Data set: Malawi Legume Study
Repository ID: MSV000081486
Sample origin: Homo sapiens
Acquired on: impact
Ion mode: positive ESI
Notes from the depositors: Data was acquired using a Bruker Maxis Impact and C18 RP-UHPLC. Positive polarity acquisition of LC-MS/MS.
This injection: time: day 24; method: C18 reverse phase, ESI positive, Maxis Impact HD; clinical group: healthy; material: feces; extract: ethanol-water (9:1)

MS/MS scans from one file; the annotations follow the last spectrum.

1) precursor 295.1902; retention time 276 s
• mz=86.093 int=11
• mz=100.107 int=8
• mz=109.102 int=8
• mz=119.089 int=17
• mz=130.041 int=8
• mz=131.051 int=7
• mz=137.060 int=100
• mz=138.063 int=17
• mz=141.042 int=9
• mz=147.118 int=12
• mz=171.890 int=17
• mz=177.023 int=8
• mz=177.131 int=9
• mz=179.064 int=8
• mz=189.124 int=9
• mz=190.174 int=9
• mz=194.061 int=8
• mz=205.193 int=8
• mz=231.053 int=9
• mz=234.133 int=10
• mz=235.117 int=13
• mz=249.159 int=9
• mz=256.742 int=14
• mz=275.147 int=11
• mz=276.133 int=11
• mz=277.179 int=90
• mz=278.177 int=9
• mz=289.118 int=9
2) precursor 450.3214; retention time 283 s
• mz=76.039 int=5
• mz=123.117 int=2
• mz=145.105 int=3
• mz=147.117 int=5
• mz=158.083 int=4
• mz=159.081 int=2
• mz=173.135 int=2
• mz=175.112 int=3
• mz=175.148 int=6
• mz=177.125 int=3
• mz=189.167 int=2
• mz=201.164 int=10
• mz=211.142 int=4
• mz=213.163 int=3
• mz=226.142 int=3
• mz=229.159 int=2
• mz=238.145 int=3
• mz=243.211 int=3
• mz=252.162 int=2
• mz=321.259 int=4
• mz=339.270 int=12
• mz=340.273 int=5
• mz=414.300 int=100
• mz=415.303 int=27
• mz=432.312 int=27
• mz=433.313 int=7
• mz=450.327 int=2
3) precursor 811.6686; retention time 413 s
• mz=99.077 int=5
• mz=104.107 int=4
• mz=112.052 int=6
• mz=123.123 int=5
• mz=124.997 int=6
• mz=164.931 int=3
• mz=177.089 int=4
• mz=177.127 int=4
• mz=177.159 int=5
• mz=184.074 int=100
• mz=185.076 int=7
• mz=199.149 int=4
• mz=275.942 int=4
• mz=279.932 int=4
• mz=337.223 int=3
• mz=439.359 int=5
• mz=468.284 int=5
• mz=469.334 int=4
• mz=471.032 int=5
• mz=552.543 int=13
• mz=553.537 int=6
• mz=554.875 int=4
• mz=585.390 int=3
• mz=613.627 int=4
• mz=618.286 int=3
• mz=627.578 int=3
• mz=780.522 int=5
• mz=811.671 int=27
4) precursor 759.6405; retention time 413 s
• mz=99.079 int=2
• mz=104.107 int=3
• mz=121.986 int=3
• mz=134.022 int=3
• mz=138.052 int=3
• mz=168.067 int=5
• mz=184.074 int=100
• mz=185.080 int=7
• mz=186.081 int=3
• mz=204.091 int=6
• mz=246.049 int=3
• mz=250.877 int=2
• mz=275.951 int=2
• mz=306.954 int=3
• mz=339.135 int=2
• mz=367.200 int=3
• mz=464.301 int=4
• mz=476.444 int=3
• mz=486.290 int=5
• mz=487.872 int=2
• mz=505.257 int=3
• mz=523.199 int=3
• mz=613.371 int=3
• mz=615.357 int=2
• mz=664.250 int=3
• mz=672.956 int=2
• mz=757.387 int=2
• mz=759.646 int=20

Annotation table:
1 (295.1902): Composition C17H27O4+; not identified further.
Annotated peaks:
  109.102: C8H13+
  137.060: C8H9O2+
  277.179: C17H25O3+ loss of H2O
2 (450.3214): Composition C26H44NO5+; not identified further. Class: Steroids and steroid derivatives. Possibly formed in the source.
Annotated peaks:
  76.039: C2H6NO2+
  147.117: C11H15+
  175.148: C13H19+
  201.164: C15H21+
  414.300: C26H40NO3+ loss of 2 H2O
  432.312: C26H42NO4+ loss of H2O
3 (811.6686): sphingomyelin; SM 42:3;O2; C47H91N2O6P; [M+H]+.
Annotated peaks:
  124.997: C4HN2O3+
  177.127: C12H17O+
  177.159: C8H21N2O2+
  184.074: C5H15NO4P+
  811.671: C47H92N2O6P+ precursor
4 (759.6405): Level 3: SM 38:1;O2 | C43H87N2O6P | [M+H]+.
Annotated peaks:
  184.074: C5H15NO4P+
